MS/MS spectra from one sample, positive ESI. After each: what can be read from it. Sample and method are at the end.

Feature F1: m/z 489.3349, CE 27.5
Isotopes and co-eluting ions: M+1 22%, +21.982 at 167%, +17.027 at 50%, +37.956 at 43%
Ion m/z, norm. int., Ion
282.2419, 1.000, C17H32NO2+
149.0741, 0.762, C5H13N2OS+
471.3244, 0.501, C25H47N2O4S+ (H2O lost)
359.2718, 0.494, C19H39N2O2S+
309.2779, 0.302, C20H37O2+
89.0596, 0.223, 
133.0856, 0.180, 
211.2046, 0.167, C14H27O+
261.1268, 0.155, 
132.0479, 0.137, C5H10NOS+
Interpretation: C25H49N2O5S+; most likely C25H48N2O5S as [M+H]+. No structure assigned. (p = 0.97). Retention time: 431 s.
Possible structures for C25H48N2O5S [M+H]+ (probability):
- CCCCCCCCCCCCCC(=O)SCCNC(=O)CCNC(=O)C(O)C(C)(C)CO (in silico), p=11%
- CCCCCCCCCCCCCC(=O)N(CCC(=O)NCCS)C(=O)C(O)C(C)(C)CO, p=11%
- something else, p=78%

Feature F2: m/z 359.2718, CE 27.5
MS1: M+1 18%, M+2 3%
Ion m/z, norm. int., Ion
149.0739, 1.000, C5H13N2OS+
282.2419, 0.962, C17H32NO2+ (C2H7NS lost)
211.2050, 0.306, C14H27O+
132.0476, 0.250, C5H10NOS+
359.2714, 0.192, C19H39N2O2S+ (precursor)
240.2317, 0.160, C15H30NO+
131.0631, 0.120, C5H11N2S+
261.1262, 0.068, 
78.0368, 0.064, C2H8NS+
72.0443, 0.060, C3H6NO+
Interpretation: Composition C19H39N2O2S+; not identified further. (p = 0.93) May be an in-source fragment of F1. Retention time: 432 s.

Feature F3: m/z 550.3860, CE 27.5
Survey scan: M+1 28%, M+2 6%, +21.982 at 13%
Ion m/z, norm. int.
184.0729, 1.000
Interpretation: Lipid LPC 20:1 (C28H56NO7P, [M+H]+); chains and positions are not fixed. (p = 0.98). Retention time: 433 s.

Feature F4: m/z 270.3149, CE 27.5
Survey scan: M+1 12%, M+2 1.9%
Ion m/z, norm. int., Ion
270.3146, 1.000, C18H40N+ (precursor)
57.0702, 0.227, C4H9+
71.0855, 0.202, C5H11+
85.1010, 0.146, C6H13+
83.0853, 0.013, C6H11+
210.0732, 0.010, 
158.1533, 0.010, 
99.1162, 0.008, 
80.9477, 0.008, 
135.0023, 0.008, 
Interpretation: Composition C18H40N+; not identified further. Class: Organonitrogen compounds. (p = 1.00). Retention time: 433 s.

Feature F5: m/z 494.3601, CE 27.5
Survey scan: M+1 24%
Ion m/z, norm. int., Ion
104.1068, 1.000, C5H14NO+
494.3599, 0.967, C25H53NO6P+ (precursor)
184.0727, 0.327, 
86.0963, 0.271, C5H12N+
240.0996, 0.210, C8H19NO5P+
181.0253, 0.187, C5H10O5P+
353.3038, 0.123, C22H41O3+
124.9995, 0.103, C2H6O4P+
60.0809, 0.040, 
Interpretation: C25H53NO6P+; most likely C25H52NO6P as [M+H]+. No structure assigned. Class: Glycerophospholipids. (p = 0.96). Retention time: 435 s.

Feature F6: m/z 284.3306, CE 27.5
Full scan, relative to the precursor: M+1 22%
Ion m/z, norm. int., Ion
284.3304, 1.000, C19H42N+ (precursor)
71.0855, 0.018, C5H11+
57.0702, 0.018, C4H9+
85.1010, 0.011, C6H13+
136.0618, 0.006, 
Interpretation: Composition C19H42N+; not identified further. Class: Organonitrogen compounds. (p = 1.00). Retention time: 437 s.

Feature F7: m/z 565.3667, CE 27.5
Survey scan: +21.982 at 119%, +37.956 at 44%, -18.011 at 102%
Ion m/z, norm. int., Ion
149.0741, 1.000, C5H13N2OS+
547.3539, 0.407, C31H51N2O4S+ (H2O lost)
435.3044, 0.240, C25H43N2O2S+
358.2727, 0.210, C23H36NO2+
131.0636, 0.147, C5H11N2S+
184.0734, 0.137, 
261.1261, 0.136, 
119.0854, 0.067, C9H11+
132.0479, 0.058, C5H10NOS+
203.1790, 0.054, C15H23+
Interpretation: C31H53N2O5S+; most likely C31H52N2O5S as [M+H]+. No structure assigned. (p = 0.94). Retention time: 438 s.
Possible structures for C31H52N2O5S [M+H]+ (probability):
- CCCCCC=CCC=CCC=CCC=CCCCC(=O)SCCNC(=O)CCNC(=O)C(O)C(C)(C)CO (in silico), p=15%
- something else, p=85%

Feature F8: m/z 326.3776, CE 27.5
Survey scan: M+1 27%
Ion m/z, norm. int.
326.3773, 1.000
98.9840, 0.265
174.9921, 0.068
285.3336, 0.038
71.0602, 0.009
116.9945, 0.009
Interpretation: Unassigned. Retention time: 438 s.

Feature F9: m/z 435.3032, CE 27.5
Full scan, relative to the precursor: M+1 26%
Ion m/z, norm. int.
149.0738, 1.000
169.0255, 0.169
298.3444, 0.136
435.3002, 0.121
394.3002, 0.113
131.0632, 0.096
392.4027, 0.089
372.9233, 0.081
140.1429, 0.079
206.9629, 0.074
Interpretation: No confident match or formula. Retention time: 439 s.

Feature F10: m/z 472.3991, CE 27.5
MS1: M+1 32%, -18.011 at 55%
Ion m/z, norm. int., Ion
472.3989, 1.000, C27H54NO5+ (precursor)
85.0283, 0.894, C4H5O2+
145.0493, 0.170, C6H9O4+
60.0811, 0.140, C3H10N+
103.0388, 0.051, C4H7O3+
144.1018, 0.036, C7H14NO2+
395.3137, 0.027, 
Interpretation: CAR 20:0;O, C27H53NO5, [M+H]+; acylcarnitine by its class-specific fragments. Retention time: 444 s.

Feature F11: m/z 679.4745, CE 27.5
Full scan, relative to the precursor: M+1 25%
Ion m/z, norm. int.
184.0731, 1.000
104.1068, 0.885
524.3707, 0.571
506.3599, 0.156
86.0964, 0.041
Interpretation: Unassigned. Retention time: 445 s.

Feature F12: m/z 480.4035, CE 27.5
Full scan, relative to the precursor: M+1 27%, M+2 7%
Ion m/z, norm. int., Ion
85.0283, 1.000, C4H5O2+
480.4037, 0.757, C29H54NO4+ (precursor)
60.0811, 0.204, C3H10N+
69.0699, 0.106, C5H9+
97.1010, 0.082, C7H13+
83.0855, 0.081, C6H11+
104.1070, 0.066, C5H14NO+
339.2864, 0.047, 
111.1164, 0.040, 
144.1014, 0.039, 
Interpretation: Composition C29H54NO4+; not identified further. Class: Fatty Acyls. (p = 1.00). Retention time: 446 s.

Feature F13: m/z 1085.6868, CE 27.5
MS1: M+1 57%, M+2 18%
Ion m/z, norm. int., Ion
104.1068, 1.000, C5H14NO+
503.2523, 0.352, 
562.3255, 0.258, 
86.0963, 0.115, C5H12N+
Interpretation: Composition C52H108KN2O14P2+; not identified further. This ion alone may not settle the call. (p = 0.92). Retention time: 446 s.

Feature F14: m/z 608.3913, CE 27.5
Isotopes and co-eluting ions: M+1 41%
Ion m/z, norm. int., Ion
184.0730, 1.000, 
104.1068, 0.459, C5H14NO+
86.0963, 0.083, C5H12N+
506.2903, 0.059, 
562.3175, 0.037, 
Interpretation: Composition C30H59NO9P+; not identified further. Class: Glycerophospholipids. (p = 0.96). Retention time: 446 s.

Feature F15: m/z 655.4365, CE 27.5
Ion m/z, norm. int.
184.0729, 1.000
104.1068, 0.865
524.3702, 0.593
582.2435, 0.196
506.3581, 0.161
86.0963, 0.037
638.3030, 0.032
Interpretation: Unassigned. Retention time: 447 s.

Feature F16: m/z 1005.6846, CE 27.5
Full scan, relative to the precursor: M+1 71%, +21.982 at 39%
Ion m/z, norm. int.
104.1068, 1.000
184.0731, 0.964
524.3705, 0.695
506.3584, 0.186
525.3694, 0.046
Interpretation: No annotation. Retention time: 448 s.

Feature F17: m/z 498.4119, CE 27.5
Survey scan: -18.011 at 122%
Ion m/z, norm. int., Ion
498.4142, 1.000, C29H56NO5+ (precursor)
85.0283, 0.912, C4H5O2+
145.0494, 0.163, C6H9O4+
60.0811, 0.135, C3H10N+
184.0726, 0.057, 
104.1067, 0.048, C5H14NO+
144.1018, 0.037, C7H14NO2+
103.0386, 0.035, 
95.0853, 0.033, 
83.0854, 0.031, 
Interpretation: CAR 22:1;O, C29H55NO5, [M+H]+; acylcarnitine by its class-specific fragments. The places of the oxygens and of any double bond are not determined. Retention time: 449 s.

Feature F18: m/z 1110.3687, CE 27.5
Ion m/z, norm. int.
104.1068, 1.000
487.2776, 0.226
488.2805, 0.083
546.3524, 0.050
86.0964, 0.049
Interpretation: Unknown. Retention time: 450 s.

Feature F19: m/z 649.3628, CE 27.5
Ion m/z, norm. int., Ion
551.3872, 1.000, C31H55N2O4S+ (H3PO4 lost)
184.0730, 0.433, 
261.1260, 0.334, 
104.1069, 0.148, C5H14NO+
183.0413, 0.101, C5H12O5P+
159.0585, 0.088, C6H11N2OS+
291.2671, 0.087, C20H35O+
243.1151, 0.078, 
184.0974, 0.071, C9H14NO3+
185.0764, 0.042, 
Interpretation: C31H58N2O8PS+; most likely C31H57N2O8PS as [M+H]+. No structure assigned. Class: Carboxylic acids and derivatives. (p = 0.95). Retention time: 453 s.
Possible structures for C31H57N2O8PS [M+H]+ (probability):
- CCCCCC=CCC=CCCCCCCCCCC(=O)SCCNC(=O)CCNC(=O)C(O)C(C)(C)COP(=O)(O)O (in silico), p=21%
- something else, p=79%

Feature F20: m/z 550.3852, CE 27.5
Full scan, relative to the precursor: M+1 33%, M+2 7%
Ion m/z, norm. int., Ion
184.0730, 1.000, 
104.1068, 0.800, C5H14NO+
550.3857, 0.088, C28H57NO7P+ (precursor)
532.3753, 0.080, C28H55NO6P+ (H2O lost)
86.0963, 0.079, C5H12N+
Interpretation: Lipid: LPC 20:1 (C28H56NO7P, [M+H]+). Retention time: 454 s.

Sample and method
MS platform: Thermo Q Exactive Orbitrap
Run type: pooled QC
Method: positive mode
Sample metadata: material: Heart; treatment: High Fat Diet; chromatography: Reversed phase; Imtakt Cadenza CD-C18 (150 x 2.1mm, 3um)
Project: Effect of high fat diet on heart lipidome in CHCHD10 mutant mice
